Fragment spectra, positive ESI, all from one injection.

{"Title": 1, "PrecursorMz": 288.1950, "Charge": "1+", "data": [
  {"mz": 69.071, "intensity": 64, "ion": "C5H9+"},
  {"mz": 95.049, "intensity": 60, "ion": "C6H7O+"},
  {"mz": 100.076, "intensity": 56},
  {"mz": 107.049, "intensity": 199, "ion": "C7H7O+"},
  {"mz": 111.117, "intensity": 81, "ion": "C8H15+"},
  {"mz": 119.085, "intensity": 999, "ion": "C9H11+"},
  {"mz": 120.090, "intensity": 50},
  {"mz": 135.080, "intensity": 318, "ion": "C9H11O+"},
  {"mz": 226.895, "intensity": 52},
  {"mz": 256.841, "intensity": 44}
]}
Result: Ion C18H26NO2+, likely [M+NH4]+ of C18H22O2; structure open. Eluted at 216 s. Energy setting: 30.
Chance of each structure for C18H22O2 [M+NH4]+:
Dicumyl peroxide, CC(C)(OOC(C)(C)c1ccccc1)c1ccccc1 (0.10)
none of these (0.90)

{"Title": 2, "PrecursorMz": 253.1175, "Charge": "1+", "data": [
  {"mz": 57.071, "intensity": 304, "ion": "C4H9+"},
  {"mz": 71.086, "intensity": 218, "ion": "C5H11+"},
  {"mz": 85.102, "intensity": 132, "ion": "C6H13+"},
  {"mz": 95.086, "intensity": 26},
  {"mz": 98.984, "intensity": 135},
  {"mz": 100.950, "intensity": 26},
  {"mz": 109.101, "intensity": 22},
  {"mz": 120.081, "intensity": 999, "ion": "C8H10N+"},
  {"mz": 141.055, "intensity": 85, "ion": "C7H9O3+"},
  {"mz": 163.018, "intensity": 21},
  {"mz": 179.106, "intensity": 32},
  {"mz": 195.114, "intensity": 29},
  {"mz": 197.117, "intensity": 223, "ion": "C11H17O3+ (loss of CN2O)"}
]}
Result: Ion C12H17N2O4+, likely [M+H]+ of C12H16N2O4; structure open. Eluted at 211 s. Energy setting: 30.
Chance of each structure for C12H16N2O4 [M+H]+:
H-Phe-Ser-OH, NC(Cc1ccccc1)C(=O)NC(CO)C(=O)O (0.35)
none of these (0.65)

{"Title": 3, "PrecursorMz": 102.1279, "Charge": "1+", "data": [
  {"mz": 55.055, "intensity": 15, "ion": "C4H7+ (loss of C2H9N)"},
  {"mz": 56.050, "intensity": 32},
  {"mz": 57.071, "intensity": 18, "ion": "C4H9+ (loss of C2H7N)"},
  {"mz": 58.066, "intensity": 86, "ion": "C3H8N+ (loss of C3H8)"},
  {"mz": 59.050, "intensity": 10},
  {"mz": 60.045, "intensity": 48},
  {"mz": 70.043, "intensity": 27},
  {"mz": 72.081, "intensity": 23, "ion": "C4H10N+ (loss of C2H6)"},
  {"mz": 74.097, "intensity": 124, "ion": "C4H12N+ (loss of C2H4)"},
  {"mz": 84.045, "intensity": 14},
  {"mz": 85.029, "intensity": 82},
  {"mz": 87.068, "intensity": 14},
  {"mz": 88.958, "intensity": 6},
  {"mz": 102.129, "intensity": 999, "ion": "C6H16N+ (precursor)"}
]}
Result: Ion C6H16N+, likely [M+H]+ of C6H15N; structure open. Eluted at 220 s. Energy setting: 30.
Chance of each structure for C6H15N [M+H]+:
Triethylamine, CCN(CC)CC (0.52)
hexylamine, CCCCCCN (0.05)
none of these (0.43)

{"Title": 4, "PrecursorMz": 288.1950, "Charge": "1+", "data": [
  {"mz": 53.051, "intensity": 34},
  {"mz": 57.071, "intensity": 64, "ion": "C4H9+"},
  {"mz": 71.086, "intensity": 37},
  {"mz": 95.049, "intensity": 67, "ion": "C6H7O+"},
  {"mz": 97.028, "intensity": 40, "ion": "C5H5O2+"},
  {"mz": 107.049, "intensity": 184, "ion": "C7H7O+"},
  {"mz": 111.117, "intensity": 63, "ion": "C8H15+"},
  {"mz": 112.051, "intensity": 115},
  {"mz": 119.085, "intensity": 999, "ion": "C9H11+"},
  {"mz": 135.080, "intensity": 286, "ion": "C9H11O+"},
  {"mz": 136.061, "intensity": 57},
  {"mz": 137.950, "intensity": 36},
  {"mz": 144.103, "intensity": 41},
  {"mz": 186.045, "intensity": 34},
  {"mz": 236.879, "intensity": 45},
  {"mz": 264.871, "intensity": 57},
  {"mz": 274.855, "intensity": 44}
]}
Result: Ion C18H26NO2+, likely [M+NH4]+ of C18H22O2; structure open. Eluted at 206 s. Energy setting: 30.
Chance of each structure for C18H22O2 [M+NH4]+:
Dicumyl peroxide, CC(C)(OOC(C)(C)c1ccccc1)c1ccccc1 (0.10)
none of these (0.90)

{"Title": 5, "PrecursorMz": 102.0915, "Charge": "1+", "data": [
  {"mz": 55.055, "intensity": 129, "ion": "C4H7+ (loss of CH5NO)"},
  {"mz": 56.050, "intensity": 212, "ion": "C3H6N+ (loss of C2H6O)"},
  {"mz": 57.071, "intensity": 191, "ion": "C4H9+ (loss of CH3NO)"},
  {"mz": 58.066, "intensity": 561, "ion": "C3H8N+ (loss of C2H4O)"},
  {"mz": 59.050, "intensity": 51, "ion": "C3H7O+ (loss of C2H5N)"},
  {"mz": 60.045, "intensity": 325, "ion": "C2H6NO+ (loss of C3H6)"},
  {"mz": 72.082, "intensity": 163, "ion": "C4H10N+ (loss of CH2O)"},
  {"mz": 74.097, "intensity": 999, "ion": "C4H12N+ (loss of CO)"},
  {"mz": 83.050, "intensity": 49},
  {"mz": 84.045, "intensity": 88},
  {"mz": 85.029, "intensity": 550},
  {"mz": 87.068, "intensity": 94}
]}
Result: The ion is C5H12NO+. Eluted at 221 s. Energy setting: 30.

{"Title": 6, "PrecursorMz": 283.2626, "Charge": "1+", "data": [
  {"mz": 57.071, "intensity": 999, "ion": "C4H9+"},
  {"mz": 59.032, "intensity": 387},
  {"mz": 61.011, "intensity": 323},
  {"mz": 69.071, "intensity": 323, "ion": "C5H9+"},
  {"mz": 71.086, "intensity": 797, "ion": "C5H11+"},
  {"mz": 73.047, "intensity": 209},
  {"mz": 75.027, "intensity": 294},
  {"mz": 77.042, "intensity": 293},
  {"mz": 83.086, "intensity": 360, "ion": "C6H11+"},
  {"mz": 85.102, "intensity": 290, "ion": "C6H13+"},
  {"mz": 91.058, "intensity": 400},
  {"mz": 93.038, "intensity": 220},
  {"mz": 95.086, "intensity": 358, "ion": "C7H11+"},
  {"mz": 97.102, "intensity": 296, "ion": "C7H13+"},
  {"mz": 109.101, "intensity": 267, "ion": "C8H13+"},
  {"mz": 117.074, "intensity": 263},
  {"mz": 135.118, "intensity": 207, "ion": "C10H15+"},
  {"mz": 283.263, "intensity": 394, "ion": "C18H35O2+ (precursor)"}
]}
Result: The ion is C18H35O2+. Eluted at 202 s. Energy setting: 30.

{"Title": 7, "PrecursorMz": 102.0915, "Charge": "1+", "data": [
  {"mz": 55.055, "intensity": 155, "ion": "C4H7+ (loss of CH5NO)"},
  {"mz": 56.050, "intensity": 237, "ion": "C3H6N+ (loss of C2H6O)"},
  {"mz": 57.071, "intensity": 177, "ion": "C4H9+ (loss of CH3NO)"},
  {"mz": 58.066, "intensity": 580, "ion": "C3H8N+ (loss of C2H4O)"},
  {"mz": 59.050, "intensity": 55, "ion": "C3H7O+ (loss of C2H5N)"},
  {"mz": 60.045, "intensity": 348, "ion": "C2H6NO+ (loss of C3H6)"},
  {"mz": 72.045, "intensity": 252, "ion": "C3H6NO+ (loss of C2H6)"},
  {"mz": 74.097, "intensity": 999, "ion": "C4H12N+ (loss of CO)"},
  {"mz": 83.050, "intensity": 81},
  {"mz": 84.045, "intensity": 125},
  {"mz": 85.029, "intensity": 703},
  {"mz": 87.068, "intensity": 89}
]}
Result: The ion is C5H12NO+. Eluted at 199 s. Energy setting: 30.

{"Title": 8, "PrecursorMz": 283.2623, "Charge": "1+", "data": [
  {"mz": 57.071, "intensity": 999, "ion": "C4H9+"},
  {"mz": 59.032, "intensity": 498},
  {"mz": 61.011, "intensity": 339},
  {"mz": 69.071, "intensity": 442, "ion": "C5H9+"},
  {"mz": 71.086, "intensity": 945, "ion": "C5H11+"},
  {"mz": 75.026, "intensity": 486},
  {"mz": 77.042, "intensity": 361},
  {"mz": 81.071, "intensity": 317, "ion": "C6H9+"},
  {"mz": 83.086, "intensity": 499, "ion": "C6H11+"},
  {"mz": 85.102, "intensity": 578, "ion": "C6H13+"},
  {"mz": 91.057, "intensity": 659},
  {"mz": 93.038, "intensity": 427},
  {"mz": 95.086, "intensity": 563, "ion": "C7H11+"},
  {"mz": 97.102, "intensity": 311, "ion": "C7H13+"},
  {"mz": 109.101, "intensity": 365, "ion": "C8H13+"},
  {"mz": 117.074, "intensity": 348},
  {"mz": 121.101, "intensity": 260, "ion": "C9H13+"},
  {"mz": 283.264, "intensity": 504, "ion": "C18H35O2+ (precursor)"}
]}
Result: The ion is C18H35O2+. Eluted at 215 s. Energy setting: 30.

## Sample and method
Species: Homo sapiens
Acquired on: Agilent 6545 QTOF
Preparation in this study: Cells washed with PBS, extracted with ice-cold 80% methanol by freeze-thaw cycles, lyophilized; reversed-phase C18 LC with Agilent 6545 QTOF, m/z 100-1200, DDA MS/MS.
Material: breast cancer cells
Genotype: control (empty vector)
Strain: MDA-MB-231
Extract: 80% methanol
Sample: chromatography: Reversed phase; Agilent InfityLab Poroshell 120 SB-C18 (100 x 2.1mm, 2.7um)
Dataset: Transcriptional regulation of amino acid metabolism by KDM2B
